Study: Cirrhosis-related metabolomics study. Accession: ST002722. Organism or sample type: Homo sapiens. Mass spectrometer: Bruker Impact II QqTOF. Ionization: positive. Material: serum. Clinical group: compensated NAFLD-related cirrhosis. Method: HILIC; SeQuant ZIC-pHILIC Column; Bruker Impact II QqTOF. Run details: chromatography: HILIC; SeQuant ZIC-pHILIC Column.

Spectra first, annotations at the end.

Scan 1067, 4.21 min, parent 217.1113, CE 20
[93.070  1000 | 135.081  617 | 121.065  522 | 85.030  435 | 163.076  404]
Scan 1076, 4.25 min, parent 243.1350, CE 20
[130.051  1000 C5H8NO3+ | 84.044  408 C4H6NO+ | 69.070  220 C5H9+ | 147.077  194 C5H11N2O3+ loss of C6H8O | 129.066  172 C5H9N2O2+ | 114.092  112 C6H12NO+ | 101.071  85 C4H9N2O+ | 131.054  81 | 83.060  64 C4H7N2+ | 97.065  63 C6H9O+]
Scan 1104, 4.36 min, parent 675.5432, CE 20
[184.074  1000 C5H15NO4P+ | 675.543  458 precursor | 89.060  90 | 133.086  79 | 673.528  74 | 103.075  56 C5H11O2+ | 185.077  45 | 177.113  36 | 191.127  24 | 147.103  21]
Scan 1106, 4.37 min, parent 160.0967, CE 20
[98.060  1000 C5H8NO+ loss of C2H6O2 | 142.088  407 C7H12NO2+ loss of H2O | 70.066  319 C4H8N+ loss of C3H6O3 | 160.098  261 precursor | 98.096  216 C6H12N+ loss of CH2O3 | 86.060  183 C4H8NO+ loss of C3H6O2 | 69.034  170 C4H5O+ loss of C3H9NO2 | 124.077  136 C7H10NO+ loss of 2 H2O]
Scan 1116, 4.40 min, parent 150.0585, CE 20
[86.060  1000 C4H8NO+ loss of CH4OS | 136.040  114 | 92.050  64 | 87.064  44 | 108.047  44 C3H10NOS+ loss of C2H2O | 90.037  41 C3H8NS+ loss of C2H4O2]
Scan 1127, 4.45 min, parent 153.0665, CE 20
[136.040  1000 C7H6NO2+ loss of NH3 | 92.049  558 C6H6N+ loss of CH3NO2 | 109.076  462 | 108.045  284 C6H6NO+ loss of CH3NO | 128.071  264 | 100.076  159 | 82.065  137 | 80.050  135 C5H6N+ loss of C2H3NO2 | 95.013  95 C5H3O2+ loss of C2H6N2 | 153.066  82 precursor]
Scan 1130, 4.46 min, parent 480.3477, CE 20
[480.346  1000 precursor | 184.074  690 C5H15NO4P+ | 104.107  544 C5H14NO+ | 86.096  91 C5H12N+ | 181.025  79 C5H10O5P+]
Scan 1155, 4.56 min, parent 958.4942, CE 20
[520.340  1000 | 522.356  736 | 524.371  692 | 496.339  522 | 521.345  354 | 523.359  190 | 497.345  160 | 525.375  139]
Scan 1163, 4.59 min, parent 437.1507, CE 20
[207.092  1000 | 235.098  783 | 437.148  439 precursor | 208.095  146 | 236.101  140 | 180.082  106 C13H10N+ | 190.065  75 | 203.059  59 | 206.084  38 | 178.079  29]
Scan 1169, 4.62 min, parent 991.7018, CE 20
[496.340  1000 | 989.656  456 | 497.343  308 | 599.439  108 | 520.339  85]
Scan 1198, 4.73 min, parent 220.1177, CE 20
[185.081  1000 C9H13O4+ loss of H2O + NH3 | 121.065  992 C8H9O+ loss of CH9NO4 | 149.060  815 C9H9O2+ loss of H9NO3 | 85.028  619 C4H5O2+ | 167.071  542 C9H11O3+ loss of 2 H2O + NH3 | 107.050  459 C7H7O+ | 139.076  416 C8H11O2+ loss of CH7NO3 | 93.070  332 C7H9+ | 203.092  272 C9H15O5+ loss of NH3 | 79.054  253 C6H7+]
Scan 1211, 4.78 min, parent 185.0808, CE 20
[121.066  1000 C8H9O+ loss of CH2O2 + H2O | 85.029  920 C4H5O2+ | 93.070  686 C7H9+ loss of C2H4O4 | 79.054  635 C6H7+ | 107.050  558 C7H7O+ loss of C2H6O3 | 149.061  302 C9H9O2+ loss of 2 H2O | 139.077  264 C8H11O2+ loss of CH2O2 | 91.054  255 C7H7+ loss of C2H6O4 | 105.045  158]
Scan 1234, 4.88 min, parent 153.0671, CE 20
[153.067  1000 precursor | 136.040  427 C7H6NO2+ loss of NH3 | 108.044  257 C6H6NO+ loss of CH3NO | 92.049  180 C6H6N+ loss of CH3NO2 | 110.060  176 C6H8NO+ loss of HNCO | 84.044  59 C4H6NO+ loss of C3H3NO | 126.054  59 C6H8NO2+ loss of HCN | 80.050  53 C5H6N+ loss of C2H3NO2 | 78.033  42 C5H4N+ loss of C2H5NO2 | 109.076  42 C6H9N2+ loss of CO2]
Scan 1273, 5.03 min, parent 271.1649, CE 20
[130.051  1000 C5H8NO3+ | 84.045  382 C4H6NO+ | 147.078  357 C5H11N2O3+ | 101.071  337 C4H9N2O+ | 129.067  270 C5H9N2O2+ | 125.097  241 C8H13O+ | 103.040  187 C4H7O3+ | 97.102  175 C7H13+]
Scan 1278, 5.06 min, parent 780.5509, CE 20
[184.074  1000 | 89.060  497 | 133.086  308 | 103.076  241 C5H11O2+ | 147.102  184 C7H15O3+ | 191.127  169 C9H19O4+ | 780.554  151 precursor | 129.092  136 C7H13O2+]
Scan 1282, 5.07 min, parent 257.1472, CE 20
[130.050  1000 C5H8NO3+ | 147.078  371 C5H11N2O3+ | 84.045  339 C4H6NO+ | 129.066  176 C5H9N2O2+ | 111.081  157 C7H11O+]
Scan 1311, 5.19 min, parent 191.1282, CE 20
[95.086  1000 C7H11+ loss of C2H8O4 | 137.096  416 C9H13O+ loss of 3 H2O | 67.054  229 C5H7+ | 93.070  207 C7H9+ loss of C2H10O4 | 109.102  195 C8H13+ loss of CH6O4 | 155.108  175 C9H15O2+ loss of 2 H2O | 119.087  160 C9H11+ loss of H8O4 | 71.049  159 C4H7O+ | 69.033  138 C4H5O+ | 96.089  122]
Scan 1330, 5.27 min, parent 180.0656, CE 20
[105.034  1000 C7H5O+ loss of C2H5NO2 | 106.037  84 | 77.038  42 C6H5+ | 95.049  29]
Scan 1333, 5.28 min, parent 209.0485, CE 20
[87.044  1000 C4H7O2+ | 105.001  488 C3H5O2S+ | 119.016  280 C4H7O2S+ loss of C3H6O3 | 77.006  136 C2H5OS+ | 73.029  67 C3H5O2+]
Scan 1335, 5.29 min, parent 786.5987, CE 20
[184.074  1000 C5H15NO4P+ | 784.584  892 | 786.603  885 precursor | 89.059  293 | 133.086  209 | 783.573  179 | 103.076  169 C5H11O2+ | 147.102  122 C7H15O3+ | 177.112  81 | 85.065  60 C5H9O+]

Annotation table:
1067 (217.1113): Not annotated.
1076 (243.1350): Likely formula C11H18N2O4 ([M+H]+, ion C11H19N2O4+). Class: Carboxylic acids and derivatives. (p = 0.74)
1104 (675.5432): sphingomyelin; SM 32:1;O2; C37H75N2O6P; [M+H]+.
1106 (160.0967): Likely formula C7H13NO3 ([M+H]+, ion C7H14NO3+). (p = 0.94).
Possible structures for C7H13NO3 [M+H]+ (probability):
0.11 1-(2,3-dihydroxypropyl)pyrrolidin-2-one, O=C1CCCN1CC(O)CO (in silico)
0.05 O=C(O)CC(O)C1CCCN1 (in silico)
0.03 C2:0 N-Acyl 5-aminovaleric acid, CC(=O)NCCCCC(=O)O
0.81 other
1116 (150.0585): Likely formula C5H11NO2S ([M+H]+, ion C5H12NO2S+).
1127 (153.0665): Level 3: C7H8N2O2 | [M+H]+ | Cn1ccc(=O)c(C(N)=O)c1 or isomer. (Organoheterocyclic compounds / Pyridines and derivatives)
1130 (480.3477): Composition C24H51NO6P+; not identified further. Class: Glycerophospholipids. (p = 1.00)
1155 (958.4942): No annotation.
1163 (437.1507): Putatively Losartan carboxylic acid (C22H21ClN6O2, [M+H]+): c1(CCCC)nc(Cl)c(C(=O)O)n1Cc1ccc(-c2ccccc2-c2nn[nH]n2)cc1. Class: Benzene and substituted derivatives.
1169 (991.7018): No confident match or formula.
1198 (220.1177): Likely formula C9H14O5 ([M+NH4]+, ion C9H18NO5+).
1211 (185.0808): Composition C9H13O4+; not identified further.
1234 (153.0671): C7H8N2O2, seen as [M+H]+; assigned to N1-Methyl-2-pyridone-5-carboxamide, Cn1cc(C(N)=O)ccc1=O. Class: Pyridines and derivatives.
Possible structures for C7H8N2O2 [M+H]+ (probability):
0.93 N1-Methyl-2-pyridone-5-carboxamide, Cn1cc(C(N)=O)ccc1=O
0.07 other
1273 (271.1649): Likely formula C13H22N2O4 ([M+H]+, ion C13H23N2O4+). Class: Carboxylic acids and derivatives. (p = 0.91)
1278 (780.5509): Composition C42H80NNaO8P+; not identified further. Class: Glycerophospholipids. This ion alone may not settle the call.
1282 (257.1472): Likely formula C12H20N2O4 ([M+H]+, ion C12H21N2O4+). Class: Carboxylic acids and derivatives.
Possible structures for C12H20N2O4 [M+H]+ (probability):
0.15 N(2)-[(2E)-3-methylhex-2-enoyl]-glutamine, CCCC(C)=CC(=O)NC(CCC(N)=O)C(=O)O
0.14 5-amino-2-(hept-2-enoylamino)-5-oxopentanoic acid, CCCCC=CC(=O)NC(CCC(N)=O)C(=O)O (in silico)
0.71 other
1311 (191.1282): Likely formula C9H18O4 ([M+H]+, ion C9H19O4+). (p = 0.93)
1330 (180.0656): Composition C9H10NO3+; not identified further. Class: Benzene and substituted derivatives. (p = 1.00)
1333 (209.0485): Likely formula C7H12O5S ([M+H]+, ion C7H13O5S+). (p = 0.99).
Possible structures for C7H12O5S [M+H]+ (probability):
0.20 COC(=O)CCS(=O)CCC(=O)O (in silico)
0.80 other
1335 (786.5987): [M+H]+ of PC 36:2, C44H84NO8P (rule-based lipid annotation).
